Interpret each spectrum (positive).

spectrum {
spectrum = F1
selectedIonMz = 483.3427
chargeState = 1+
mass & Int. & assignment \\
209.1302 & 44 &  \\
227.1409 & 38 &  \\
227.1784 & 20 & C17H23+ \\
241.1955 & 27 & C18H25+ \\
319.2401 & 54 & C24H31+ \\
337.2533 & 97 & C24H33O+ \\
338.2570 & 24 &  \\
412.2844 & 100 & C26H38NO3+ loss of H9NO3 \\
413.2850 & 33 &  \\
430.2937 & 19 & C26H40NO4+ loss of 2 H2O + NH3 \\
}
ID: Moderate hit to glycocholic acid, CC(CCC(=O)NCC(=O)O)C1CCC2C3C(O)CC4CC(O)CCC4(C)C3CC(O)C12C; C26H43NO6 as [M+NH4]+. The formula is firmer than the structure. (Lipids and lipid-like molecules / Steroids and steroid derivatives). Eluted at 5.0 min.

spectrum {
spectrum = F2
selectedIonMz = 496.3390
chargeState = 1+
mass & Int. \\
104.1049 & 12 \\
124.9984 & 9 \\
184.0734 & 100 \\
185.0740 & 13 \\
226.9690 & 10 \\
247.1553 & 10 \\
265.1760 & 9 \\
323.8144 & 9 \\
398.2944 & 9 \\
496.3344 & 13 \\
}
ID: The ion is C24H51NO7P+. Class: Glycerophospholipids. Confidence 0.97. Eluted at 6.5 min.

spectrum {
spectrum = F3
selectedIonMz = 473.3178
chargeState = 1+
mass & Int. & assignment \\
105.0675 & 7 &  \\
106.0703 & 7 &  \\
249.0661 & 32 & C13H14O3P+ \\
305.1285 & 88 & C17H22O3P+ \\
306.1317 & 14 &  \\
361.1909 & 100 & C21H30O3P+ \\
362.1948 & 35 &  \\
417.2572 & 30 & C25H38O3P+ loss of C4H8 \\
418.2606 & 9 &  \\
471.3725 & 10 &  \\
}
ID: Ion C29H46O3P+, likely [M+H]+ of C29H45O3P; structure open. Class: Benzene and substituted derivatives. Confidence 0.90. Eluted at 9.9 min.
Ranked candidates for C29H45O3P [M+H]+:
- CC(C)(C)c1ccc(OP(C)(=O)Oc2ccc(C(C)(C)C)cc2C(C)(C)C)c(C(C)(C)C)c1 (0.25)
- bis(2,4-ditert-butylphenyl) methyl phosphite, COP(Oc1ccc(C(C)(C)C)cc1C(C)(C)C)Oc1ccc(C(C)(C)C)cc1C(C)(C)C (0.14)
- Cc1cc(C(C)(C)C)c(OP(O)Oc2ccc(C(C)(C)C)cc2C(C)(C)C)c(C(C)(C)C)c1 (0.11)
- none of these (0.50)

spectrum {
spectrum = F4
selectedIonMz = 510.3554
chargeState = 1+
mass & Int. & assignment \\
95.0837 & 19 &  \\
110.0961 & 14 & C7H12N+ \\
192.1262 & 14 &  \\
255.2320 & 21 & C16H31O2+ \\
338.3432 & 30 & C22H44NO+ \\
339.3481 & 30 &  \\
369.3362 & 100 & C23H45O3+ \\
370.3342 & 38 &  \\
370.3843 & 16 &  \\
508.5997 & 18 &  \\
}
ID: [M+H]+ of LPE 20:0, C25H52NO7P (rule-based lipid annotation). Eluted at 8.2 min.

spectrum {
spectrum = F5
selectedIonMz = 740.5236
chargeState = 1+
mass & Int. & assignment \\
123.1169 & 16 & C9H15+ \\
184.0722 & 72 &  \\
185.0766 & 23 &  \\
313.2708 & 17 &  \\
361.2974 & 15 & C23H39NO2+• \\
559.4666 & 15 &  \\
599.5013 & 100 & C39H67O4+ \\
600.5066 & 40 &  \\
601.5184 & 28 & C39H69O4+ \\
603.5379 & 22 & C39H71O4+ \\
}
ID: The ion is C41H75NO8P+. Class: Glycerophospholipids. Confidence 0.99. Eluted at 9.6 min.

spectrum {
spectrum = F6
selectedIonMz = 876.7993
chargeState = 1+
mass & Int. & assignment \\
184.0721 & 35 &  \\
466.5328 & 34 & C32H68N+ \\
522.5896 & 44 &  \\
575.5043 & 32 & C37H67O4+ \\
576.5130 & 29 & C37H68O4+• \\
577.5182 & 100 & C37H69O4+ \\
578.5198 & 37 &  \\
601.5196 & 31 &  \\
603.5317 & 93 & C39H71O4+ \\
621.3097 & 38 &  \\
}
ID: Formula only (level 4): ion C55H106NO6+; adduct uncertain. Eluted at 9.8 min.

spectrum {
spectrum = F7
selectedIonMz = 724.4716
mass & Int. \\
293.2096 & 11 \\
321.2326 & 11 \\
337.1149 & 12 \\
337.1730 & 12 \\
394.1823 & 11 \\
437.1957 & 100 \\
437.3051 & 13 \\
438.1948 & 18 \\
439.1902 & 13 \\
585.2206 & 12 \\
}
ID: Unknown. Eluted at 6.0 min.

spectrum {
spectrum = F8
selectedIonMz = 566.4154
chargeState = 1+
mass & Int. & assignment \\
135.0791 & 14 &  \\
137.1291 & 19 &  \\
171.1314 & 21 &  \\
264.2616 & 14 &  \\
394.4054 & 14 & C26H52NO+ \\
395.4053 & 15 &  \\
425.3984 & 100 & C27H53O3+ \\
426.4030 & 40 &  \\
520.5829 & 18 &  \\
564.6102 & 26 &  \\
}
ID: Lipid: LPE 24:0 (C29H60NO7P, [M+H]+). Eluted at 9.9 min.

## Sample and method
Species named by the depositors: Pseudomonas aeruginosa group
Acquired on: maXis
Study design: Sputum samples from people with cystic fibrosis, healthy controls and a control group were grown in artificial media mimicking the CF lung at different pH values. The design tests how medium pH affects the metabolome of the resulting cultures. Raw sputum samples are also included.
Setting: pH 7
Material: sputum culture in artificial CF medium
Data set: WinCF pH Experiments
